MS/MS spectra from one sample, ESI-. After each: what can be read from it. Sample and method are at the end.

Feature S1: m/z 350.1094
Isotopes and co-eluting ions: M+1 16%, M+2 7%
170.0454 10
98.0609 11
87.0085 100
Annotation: C13H20NO10-; most likely C13H21NO10 as [M-H]-. No structure assigned. Retention 4.9 min. CE 35.
Assigned peaks: 87.0085 = C3H3O3-; 98.0609 = C5H8NO-; 170.0454 = C7H8NO4-
Candidates for C13H21NO10 [M-H]-, with the chance of each: N-Acetyl-9-O-acetylneuraminic acid, CC(=O)NC1C(O)CC(O)(C(=O)O)OC1C(O)C(O)COC(C)=O, p=0.47; 7-O-Acetyl-N-acetylneuraminic acid, CC(=O)NC1C(O)CC(O)(C(=O)O)OC1C(OC(C)=O)C(O)CO, p=0.10; CC(=O)NC(C(O)CC(=O)C(=O)O)C(O)C(O)C(O)COC(C)=O, p=0.05; CC(=O)NC1C(O)CC(O)(C(=O)O)OC1C(O)C(CO)OC(C)=O, p=0.04; CC(=O)NC1C(OC(C)=O)CC(O)(C(=O)O)OC1C(O)C(O)CO, p=0.03; none of these, p=0.31

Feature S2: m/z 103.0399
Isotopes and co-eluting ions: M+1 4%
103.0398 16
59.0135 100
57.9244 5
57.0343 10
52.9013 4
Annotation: Ion formula C4H7O3-; adduct and structure open. Retention 4.9 min. CE 35.
Assigned peaks: 57.0343 = C3H5O- (loss of CH2O2); 59.0135 = C2H3O2- (loss of C2H4O); 103.0398 = precursor

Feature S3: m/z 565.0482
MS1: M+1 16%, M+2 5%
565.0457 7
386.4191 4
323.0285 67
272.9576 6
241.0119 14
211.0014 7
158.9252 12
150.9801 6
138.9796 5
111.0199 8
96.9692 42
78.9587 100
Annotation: Level 2: Uridine diphosphate glucose | C15H24N2O17P2 | [M-H]- | C1(O)C(O)C(CO)OC(OP(=O)(O)OP(=O)(O)OCC2OC(n3ccc(O)nc3=O)C(O)C2O)C1O A positional isomer or stereoisomer could give the same spectrum. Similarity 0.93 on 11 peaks. Retention 4.9 min. CE 35.
Assigned peaks: 78.9587 = O3P-; 96.9692 = H2O4P-; 111.0199 = C4H3N2O2-; 138.9796 = C2H4O5P-; 150.9801 = C3H4O5P-; 211.0014 = C5H8O7P-; 241.0119 = C6H10O8P-; 565.0457 = precursor

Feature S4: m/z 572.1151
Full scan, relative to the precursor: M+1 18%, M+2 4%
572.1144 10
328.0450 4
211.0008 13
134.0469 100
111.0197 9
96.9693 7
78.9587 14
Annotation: C19H23N7O12P-; most likely C19H24N7O12P as [M-H]-. No structure assigned. Retention 4.9 min. CE 35.
Assigned peaks: 78.9587 = O3P-; 96.9693 = H2O4P-; 111.0197 = C4H3N2O2-; 134.0469 = C5H4N5-; 211.0008 = C5H8O7P-; 572.1144 = precursor
Candidates for C19H24N7O12P [M-H]-, with the chance of each: Nc1ncnc2c1ncn2C1OC(CO)C(OP(=O)(O)OCC2OC(n3ccc(=O)[nH]c3=O)C(O)C2O)C1O, p=0.48; Uridylyladenosine, Nc1ncnc2c1ncn2C1OC(COP(=O)(O)OC2C(CO)OC(n3ccc(=O)[nH]c3=O)C2O)C(O)C1O, p=0.15; Nc1ncnc2c1ncn2C1OC(CO)C(O)C1OP(=O)(O)OCC1OC(n2ccc(=O)[nH]c2=O)C(O)C1O, p=0.07; Nc1ncnc2c1ncn2C1OC(COP(=O)(O)OC2C(O)C(CO)OC2n2ccc(O)nc2=O)C(O)C1O, p=0.05; none of these, p=0.25

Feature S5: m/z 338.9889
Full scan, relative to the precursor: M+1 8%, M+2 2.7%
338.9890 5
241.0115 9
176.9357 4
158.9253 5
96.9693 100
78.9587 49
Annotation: C6H13O12P2-; most likely C6H14O12P2 as [M-H]-. No structure assigned. Retention 5.0 min. CE 35.
Assigned peaks: 78.9587 = O3P-; 96.9693 = H2O4P-; 241.0115 = C6H10O8P- (loss of H3PO4); 338.9890 = precursor
Candidates for C6H14O12P2 [M-H]-, with the chance of each: Fosfructose, O=P(O)(O)OCC1OC(O)(COP(=O)(O)O)C(O)C1O, p=0.30; 1,6-di-O-phosphono-fructose, O=C(COP(=O)(O)O)C(O)C(O)C(O)COP(=O)(O)O, p=0.14; Fructose 2,6-bisphosphate, O=P(O)(O)OCC1OC(CO)(OP(=O)(O)O)C(O)C1O, p=0.13; none of these, p=0.43

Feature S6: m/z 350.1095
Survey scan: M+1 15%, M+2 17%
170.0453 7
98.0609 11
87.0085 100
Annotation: C13H20NO10-; most likely C13H21NO10 as [M-H]-. No structure assigned. Likely class: Organooxygen compounds. Retention 5.0 min. CE 35.
Assigned peaks: 87.0085 = C3H3O3-; 98.0609 = C5H8NO-; 170.0453 = C7H8NO4-
Candidates for C13H21NO10 [M-H]-, with the chance of each: N-Acetyl-9-O-acetylneuraminic acid, CC(=O)NC1C(O)CC(O)(C(=O)O)OC1C(O)C(O)COC(C)=O, p=0.47; 7-O-Acetyl-N-acetylneuraminic acid, CC(=O)NC1C(O)CC(O)(C(=O)O)OC1C(OC(C)=O)C(O)CO, p=0.10; CC(=O)NC(C(O)CC(=O)C(=O)O)C(O)C(O)C(O)COC(C)=O, p=0.05; CC(=O)NC1C(O)CC(O)(C(=O)O)OC1C(O)C(CO)OC(C)=O, p=0.04; CC(=O)NC1C(OC(C)=O)CC(O)(C(=O)O)OC1C(O)C(O)CO, p=0.03; none of these, p=0.31

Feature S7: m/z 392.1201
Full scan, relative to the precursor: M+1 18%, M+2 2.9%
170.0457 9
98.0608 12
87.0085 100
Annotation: C15H22NO11-; most likely C15H23NO11 as [M-H]-. No structure assigned. Retention 5.0 min. CE 35.
Assigned peaks: 87.0085 = C3H3O3-; 98.0608 = C5H8NO-; 170.0457 = C7H8NO4-
Candidates for C15H23NO11 [M-H]-, with the chance of each: CC(=O)NC1C(O)CC(O)(C(=O)O)OC1C(O)C(COC(C)=O)OC(C)=O, p=0.18; CC(=O)NC1C(O)CC(O)(C(=O)O)OC1C(OC(C)=O)C(O)COC(C)=O, p=0.12; CC(=O)NC(C(O)CC(=O)C(=O)O)C(O)C(OC(C)=O)C(O)COC(C)=O, p=0.03; none of these, p=0.67

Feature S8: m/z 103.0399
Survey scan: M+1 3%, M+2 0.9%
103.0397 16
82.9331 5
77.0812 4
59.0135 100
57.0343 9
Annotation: Ion formula C4H7O3-; adduct and structure open. Retention 5.0 min. CE 35.
Assigned peaks: 57.0343 = C3H5O- (loss of CH2O2); 59.0135 = C2H3O2- (loss of C2H4O); 103.0397 = precursor

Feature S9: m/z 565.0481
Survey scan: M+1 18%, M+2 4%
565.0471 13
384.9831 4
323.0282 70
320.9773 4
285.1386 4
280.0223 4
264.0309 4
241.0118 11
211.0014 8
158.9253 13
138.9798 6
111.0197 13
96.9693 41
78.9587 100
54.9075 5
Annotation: [M-H]-, C15H24N2O17P2, OC1C(CO)OC(OP(=O)(O)OP(=O)(O)OCC2OC(n3ccc(O)nc3=O)C(O)C2O)C(O)C1O, Uridine diphosphate glucose [level 2] Regioisomers cannot be ruled out by MS2. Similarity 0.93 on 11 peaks. Retention 5.0 min. CE 35.
Assigned peaks: 78.9587 = O3P-; 96.9693 = H2O4P-; 111.0197 = C4H3N2O2-; 138.9798 = C2H4O5P-; 211.0014 = C5H8O7P-; 241.0118 = C6H10O8P-; 280.0223 = C8H11NO8P-; 320.9773 = C6H11O11P2-; 323.0282 = C9H12N2O9P-; 384.9831 = C9H11N2O11P2-; 565.0471 = precursor

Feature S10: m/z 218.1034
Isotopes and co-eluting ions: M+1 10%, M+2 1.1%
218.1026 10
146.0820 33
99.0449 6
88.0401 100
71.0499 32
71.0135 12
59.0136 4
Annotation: Level 2: pantothenic acid | C9H17NO5 | [M-H]- | CC(C)(CO)C(O)C(=O)NCCC(=O)O. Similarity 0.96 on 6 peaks. Retention 5.0 min. CE 35.
Assigned peaks: 59.0136 = C2H3O2- acetate or sugar cross-ring ion; 71.0135 = C3H3O2-; 71.0499 = C4H7O- from *C(C)(C)CO; 88.0401 = C3H6NO2-; 99.0449 = C5H7O2-; 146.0820 = C6H12NO3- from *NC(=O)C(O)C(C)(C)CO; 218.1026 = precursor

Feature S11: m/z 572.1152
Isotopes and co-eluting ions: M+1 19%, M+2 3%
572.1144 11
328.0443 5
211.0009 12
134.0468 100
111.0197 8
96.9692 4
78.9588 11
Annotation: C19H23N7O12P-; most likely C19H24N7O12P as [M-H]-. No structure assigned. Retention 5.0 min. CE 35.
Assigned peaks: 78.9588 = O3P-; 96.9692 = H2O4P-; 111.0197 = C4H3N2O2-; 134.0468 = C5H4N5-; 211.0009 = C5H8O7P-; 328.0443 = C10H11N5O6P-; 572.1144 = precursor
Candidates for C19H24N7O12P [M-H]-, with the chance of each: Nc1ncnc2c1ncn2C1OC(CO)C(OP(=O)(O)OCC2OC(n3ccc(=O)[nH]c3=O)C(O)C2O)C1O, p=0.48; Uridylyladenosine, Nc1ncnc2c1ncn2C1OC(COP(=O)(O)OC2C(CO)OC(n3ccc(=O)[nH]c3=O)C2O)C(O)C1O, p=0.15; Nc1ncnc2c1ncn2C1OC(CO)C(O)C1OP(=O)(O)OCC1OC(n2ccc(=O)[nH]c2=O)C(O)C1O, p=0.07; Nc1ncnc2c1ncn2C1OC(COP(=O)(O)OC2C(O)C(CO)OC2n2ccc(O)nc2=O)C(O)C1O, p=0.05; none of these, p=0.25

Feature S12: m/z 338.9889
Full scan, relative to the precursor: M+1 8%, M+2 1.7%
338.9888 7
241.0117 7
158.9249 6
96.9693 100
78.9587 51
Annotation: C6H13O12P2-; most likely C6H14O12P2 as [M-H]-. No structure assigned. Likely class: Organooxygen compounds. Retention 5.1 min. CE 35.
Assigned peaks: 78.9587 = O3P-; 96.9693 = H2O4P-; 241.0117 = C6H10O8P- (loss of H3PO4); 338.9888 = precursor
Candidates for C6H14O12P2 [M-H]-, with the chance of each: Fosfructose, O=P(O)(O)OCC1OC(O)(COP(=O)(O)O)C(O)C1O, p=0.30; 1,6-di-O-phosphono-fructose, O=C(COP(=O)(O)O)C(O)C(O)C(O)COP(=O)(O)O, p=0.14; Fructose 2,6-bisphosphate, O=P(O)(O)OCC1OC(CO)(OP(=O)(O)O)C(O)C1O, p=0.13; none of these, p=0.43

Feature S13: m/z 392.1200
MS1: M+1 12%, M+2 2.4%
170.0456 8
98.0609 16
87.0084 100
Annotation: C15H22NO11-; most likely C15H23NO11 as [M-H]-. No structure assigned. Retention 5.1 min. CE 35.
Assigned peaks: 87.0084 = C3H3O3-; 98.0609 = C5H8NO-; 170.0456 = C7H8NO4-
Candidates for C15H23NO11 [M-H]-, with the chance of each: CC(=O)NC1C(O)CC(O)(C(=O)O)OC1C(O)C(COC(C)=O)OC(C)=O, p=0.18; CC(=O)NC1C(O)CC(O)(C(=O)O)OC1C(OC(C)=O)C(O)COC(C)=O, p=0.12; CC(=O)NC(C(O)CC(=O)C(=O)O)C(O)C(OC(C)=O)C(O)COC(C)=O, p=0.03; none of these, p=0.67

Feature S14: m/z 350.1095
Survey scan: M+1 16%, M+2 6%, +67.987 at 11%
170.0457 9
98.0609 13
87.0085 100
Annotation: C13H20NO10-; most likely C13H21NO10 as [M-H]-. No structure assigned. Retention 5.1 min. CE 35.
Assigned peaks: 87.0085 = C3H3O3-; 98.0609 = C5H8NO-; 170.0457 = C7H8NO4-
Candidates for C13H21NO10 [M-H]-, with the chance of each: N-Acetyl-9-O-acetylneuraminic acid, CC(=O)NC1C(O)CC(O)(C(=O)O)OC1C(O)C(O)COC(C)=O, p=0.47; 7-O-Acetyl-N-acetylneuraminic acid, CC(=O)NC1C(O)CC(O)(C(=O)O)OC1C(OC(C)=O)C(O)CO, p=0.10; CC(=O)NC(C(O)CC(=O)C(=O)O)C(O)C(O)C(O)COC(C)=O, p=0.05; CC(=O)NC1C(O)CC(O)(C(=O)O)OC1C(O)C(CO)OC(C)=O, p=0.04; CC(=O)NC1C(OC(C)=O)CC(O)(C(=O)O)OC1C(O)C(O)CO, p=0.03; none of these, p=0.31

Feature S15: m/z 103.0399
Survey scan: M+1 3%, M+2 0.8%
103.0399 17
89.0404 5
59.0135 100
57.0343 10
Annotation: Ion formula C4H7O3-; adduct and structure open. Retention 5.1 min. CE 35.
Assigned peaks: 57.0343 = C3H5O- (loss of CH2O2); 59.0135 = C2H3O2- (loss of C2H4O); 103.0399 = precursor

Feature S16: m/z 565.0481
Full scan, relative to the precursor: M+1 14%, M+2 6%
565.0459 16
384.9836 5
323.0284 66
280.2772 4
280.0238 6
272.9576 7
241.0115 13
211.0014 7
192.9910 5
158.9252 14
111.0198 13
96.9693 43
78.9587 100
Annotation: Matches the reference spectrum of Uridine diphosphate glucose. Formula C15H24N2O17P2, ion [M-H]-, structure O=c1nc(O)ccn1C1OC(COP(=O)(O)OP(=O)(O)OC2OC(CO)C(O)C(O)C2O)C(O)C1O. No standard was run, so an isomer is possible. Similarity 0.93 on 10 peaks. Retention 5.1 min. CE 35.
Assigned peaks: 78.9587 = O3P-; 96.9693 = H2O4P-; 111.0198 = C4H3N2O2-; 211.0014 = C5H8O7P-; 241.0115 = C6H10O8P-; 323.0284 = C9H12N2O9P-; 384.9836 = C9H11N2O11P2-; 565.0459 = precursor

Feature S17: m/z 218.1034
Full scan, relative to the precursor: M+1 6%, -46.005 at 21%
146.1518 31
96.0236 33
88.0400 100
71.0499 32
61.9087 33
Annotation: Ion formula C9H16NO5-; adduct and structure open. Likely class: Carboxylic acids and derivatives. Retention 5.1 min. CE 35.
Assigned peaks: 71.0499 = C4H7O-; 88.0400 = C3H6NO2-

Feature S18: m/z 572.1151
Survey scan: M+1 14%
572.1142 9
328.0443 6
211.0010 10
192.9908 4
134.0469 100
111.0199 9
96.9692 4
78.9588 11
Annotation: C19H23N7O12P-; most likely C19H24N7O12P as [M-H]-. No structure assigned. Retention 5.1 min. CE 35.
Assigned peaks: 78.9588 = O3P-; 96.9692 = H2O4P-; 111.0199 = C4H3N2O2-; 134.0469 = C5H4N5-; 211.0010 = C5H8O7P-; 328.0443 = C10H11N5O6P-; 572.1142 = precursor
Candidates for C19H24N7O12P [M-H]-, with the chance of each: Nc1ncnc2c1ncn2C1OC(CO)C(OP(=O)(O)OCC2OC(n3ccc(=O)[nH]c3=O)C(O)C2O)C1O, p=0.48; Uridylyladenosine, Nc1ncnc2c1ncn2C1OC(COP(=O)(O)OC2C(CO)OC(n3ccc(=O)[nH]c3=O)C2O)C(O)C1O, p=0.15; Nc1ncnc2c1ncn2C1OC(CO)C(O)C1OP(=O)(O)OCC1OC(n2ccc(=O)[nH]c2=O)C(O)C1O, p=0.07; Nc1ncnc2c1ncn2C1OC(COP(=O)(O)OC2C(O)C(CO)OC2n2ccc(O)nc2=O)C(O)C1O, p=0.05; none of these, p=0.25

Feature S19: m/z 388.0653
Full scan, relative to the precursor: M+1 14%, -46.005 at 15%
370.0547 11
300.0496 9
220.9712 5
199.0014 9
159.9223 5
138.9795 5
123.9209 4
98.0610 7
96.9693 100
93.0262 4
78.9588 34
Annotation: Ion formula C11H19NO12P-; adduct and structure open. Likely class: Organooxygen compounds. Retention 5.1 min. CE 35.
Assigned peaks: 78.9588 = O3P-; 96.9693 = H2O4P-; 98.0610 = C5H8NO-; 138.9795 = C2H4O5P-; 199.0014 = C4H8O7P-

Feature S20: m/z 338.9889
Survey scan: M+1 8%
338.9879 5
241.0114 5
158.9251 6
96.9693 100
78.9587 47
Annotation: C6H13O12P2-; most likely C6H14O12P2 as [M-H]-. No structure assigned. Retention 5.1 min. CE 35.
Assigned peaks: 78.9587 = O3P-; 96.9693 = H2O4P-; 241.0114 = C6H10O8P- (loss of H3PO4); 338.9879 = precursor
Candidates for C6H14O12P2 [M-H]-, with the chance of each: Fosfructose, O=P(O)(O)OCC1OC(O)(COP(=O)(O)O)C(O)C1O, p=0.30; 1,6-di-O-phosphono-fructose, O=C(COP(=O)(O)O)C(O)C(O)C(O)COP(=O)(O)O, p=0.14; Fructose 2,6-bisphosphate, O=P(O)(O)OCC1OC(CO)(OP(=O)(O)O)C(O)C1O, p=0.13; none of these, p=0.43

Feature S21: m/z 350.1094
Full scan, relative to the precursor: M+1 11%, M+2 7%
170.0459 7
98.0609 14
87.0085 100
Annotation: C13H20NO10-; most likely C13H21NO10 as [M-H]-. No structure assigned. Likely class: Organooxygen compounds. Retention 5.2 min. CE 35.
Assigned peaks: 87.0085 = C3H3O3-; 98.0609 = C5H8NO-; 170.0459 = C7H8NO4-
Candidates for C13H21NO10 [M-H]-, with the chance of each: N-Acetyl-9-O-acetylneuraminic acid, CC(=O)NC1C(O)CC(O)(C(=O)O)OC1C(O)C(O)COC(C)=O, p=0.47; 7-O-Acetyl-N-acetylneuraminic acid, CC(=O)NC1C(O)CC(O)(C(=O)O)OC1C(OC(C)=O)C(O)CO, p=0.10; CC(=O)NC(C(O)CC(=O)C(=O)O)C(O)C(O)C(O)COC(C)=O, p=0.05; CC(=O)NC1C(O)CC(O)(C(=O)O)OC1C(O)C(CO)OC(C)=O, p=0.04; CC(=O)NC1C(OC(C)=O)CC(O)(C(=O)O)OC1C(O)C(O)CO, p=0.03; none of these, p=0.31

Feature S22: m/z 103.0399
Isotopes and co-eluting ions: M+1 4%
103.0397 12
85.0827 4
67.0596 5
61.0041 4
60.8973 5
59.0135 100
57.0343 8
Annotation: Ion formula C4H7O3-; adduct and structure open. Retention 5.2 min. CE 35.
Assigned peaks: 57.0343 = C3H5O- (loss of CH2O2); 59.0135 = C2H3O2- (loss of C2H4O); 103.0397 = precursor

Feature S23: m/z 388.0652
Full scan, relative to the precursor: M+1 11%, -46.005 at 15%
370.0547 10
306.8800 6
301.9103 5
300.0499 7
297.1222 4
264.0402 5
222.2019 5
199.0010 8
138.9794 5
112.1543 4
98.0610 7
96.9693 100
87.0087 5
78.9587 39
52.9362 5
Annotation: Ion formula C11H19NO12P-; adduct and structure open. Retention 5.2 min. CE 35.
Assigned peaks: 78.9587 = O3P-; 87.0087 = C3H3O3-; 96.9693 = H2O4P-; 98.0610 = C5H8NO-; 138.9794 = C2H4O5P-; 199.0010 = C4H8O7P-

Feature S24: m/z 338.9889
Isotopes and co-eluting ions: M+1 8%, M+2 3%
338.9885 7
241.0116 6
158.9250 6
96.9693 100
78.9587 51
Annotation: C6H13O12P2-; most likely C6H14O12P2 as [M-H]-. No structure assigned. Likely class: Organooxygen compounds. Retention 5.2 min. CE 35.
Assigned peaks: 78.9587 = O3P-; 96.9693 = H2O4P-; 241.0116 = C6H10O8P- (loss of H3PO4); 338.9885 = precursor
Candidates for C6H14O12P2 [M-H]-, with the chance of each: Fosfructose, O=P(O)(O)OCC1OC(O)(COP(=O)(O)O)C(O)C1O, p=0.30; 1,6-di-O-phosphono-fructose, O=C(COP(=O)(O)O)C(O)C(O)C(O)COP(=O)(O)O, p=0.14; Fructose 2,6-bisphosphate, O=P(O)(O)OCC1OC(CO)(OP(=O)(O)O)C(O)C1O, p=0.13; none of these, p=0.43

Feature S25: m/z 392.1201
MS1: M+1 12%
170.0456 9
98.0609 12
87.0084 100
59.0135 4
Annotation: C15H22NO11-; most likely C15H23NO11 as [M-H]-. No structure assigned. Retention 5.2 min. CE 35.
Assigned peaks: 59.0135 = C2H3O2-; 87.0084 = C3H3O3-; 98.0609 = C5H8NO-; 170.0456 = C7H8NO4-
Candidates for C15H23NO11 [M-H]-, with the chance of each: CC(=O)NC1C(O)CC(O)(C(=O)O)OC1C(O)C(COC(C)=O)OC(C)=O, p=0.18; CC(=O)NC1C(O)CC(O)(C(=O)O)OC1C(OC(C)=O)C(O)COC(C)=O, p=0.12; CC(=O)NC(C(O)CC(=O)C(=O)O)C(O)C(OC(C)=O)C(O)COC(C)=O, p=0.03; none of these, p=0.67

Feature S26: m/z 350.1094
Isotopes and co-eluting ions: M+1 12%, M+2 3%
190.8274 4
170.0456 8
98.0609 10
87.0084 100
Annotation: C13H20NO10-; most likely C13H21NO10 as [M-H]-. No structure assigned. Retention 5.2 min. CE 35.
Assigned peaks: 87.0084 = C3H3O3-; 98.0609 = C5H8NO-; 170.0456 = C7H8NO4-
Candidates for C13H21NO10 [M-H]-, with the chance of each: N-Acetyl-9-O-acetylneuraminic acid, CC(=O)NC1C(O)CC(O)(C(=O)O)OC1C(O)C(O)COC(C)=O, p=0.47; 7-O-Acetyl-N-acetylneuraminic acid, CC(=O)NC1C(O)CC(O)(C(=O)O)OC1C(OC(C)=O)C(O)CO, p=0.10; CC(=O)NC(C(O)CC(=O)C(=O)O)C(O)C(O)C(O)COC(C)=O, p=0.05; CC(=O)NC1C(O)CC(O)(C(=O)O)OC1C(O)C(CO)OC(C)=O, p=0.04; CC(=O)NC1C(OC(C)=O)CC(O)(C(=O)O)OC1C(O)C(O)CO, p=0.03; none of these, p=0.31

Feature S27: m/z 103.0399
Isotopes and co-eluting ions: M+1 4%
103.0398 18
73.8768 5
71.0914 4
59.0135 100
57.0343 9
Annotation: Ion formula C4H7O3-; adduct and structure open. Retention 5.3 min. CE 35.
Assigned peaks: 57.0343 = C3H5O- (loss of CH2O2); 59.0135 = C2H3O2- (loss of C2H4O); 103.0398 = precursor

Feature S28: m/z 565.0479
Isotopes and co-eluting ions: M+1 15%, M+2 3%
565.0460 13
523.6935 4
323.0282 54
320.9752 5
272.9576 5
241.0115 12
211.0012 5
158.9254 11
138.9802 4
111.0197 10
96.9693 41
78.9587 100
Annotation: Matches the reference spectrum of Uridine diphosphate glucose. Formula C15H24N2O17P2, ion [M-H]-, structure O=c1nc(O)ccn1C1OC(COP(=O)(O)OP(=O)(O)OC2OC(CO)C(O)C(O)C2O)C(O)C1O. No standard was run, so an isomer is possible. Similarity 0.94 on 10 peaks. Retention 5.3 min. CE 35.
Assigned peaks: 78.9587 = O3P-; 96.9693 = H2O4P-; 111.0197 = C4H3N2O2-; 138.9802 = C2H4O5P-; 211.0012 = C5H8O7P-; 241.0115 = C6H10O8P-; 320.9752 = C8H6N2O10P-; 323.0282 = C9H12N2O9P-; 565.0460 = precursor

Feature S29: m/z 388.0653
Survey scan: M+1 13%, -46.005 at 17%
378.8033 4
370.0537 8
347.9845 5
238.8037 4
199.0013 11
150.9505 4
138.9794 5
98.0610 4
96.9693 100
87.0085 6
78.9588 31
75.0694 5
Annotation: Ion formula C11H19NO12P-; adduct and structure open. Likely class: Organooxygen compounds. Retention 5.3 min. CE 35.
Assigned peaks: 78.9588 = O3P-; 87.0085 = C3H3O3-; 96.9693 = H2O4P-; 98.0610 = C5H8NO-; 138.9794 = C2H4O5P-; 199.0013 = C4H8O7P-; 370.0537 = C11H17NO11P- (loss of H2O)

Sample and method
Species: Homo sapiens
Acquired on: Thermo Fusion Tribrid Orbitrap
This injection: clinical group: non-IBD control; treatment: none (non-IBD control); material: colon biopsy; chromatography: Reversed phase; ACQUITY UPLC CSH C18 (100 x 1 mm, 1.7 um); factor: Control
Dataset: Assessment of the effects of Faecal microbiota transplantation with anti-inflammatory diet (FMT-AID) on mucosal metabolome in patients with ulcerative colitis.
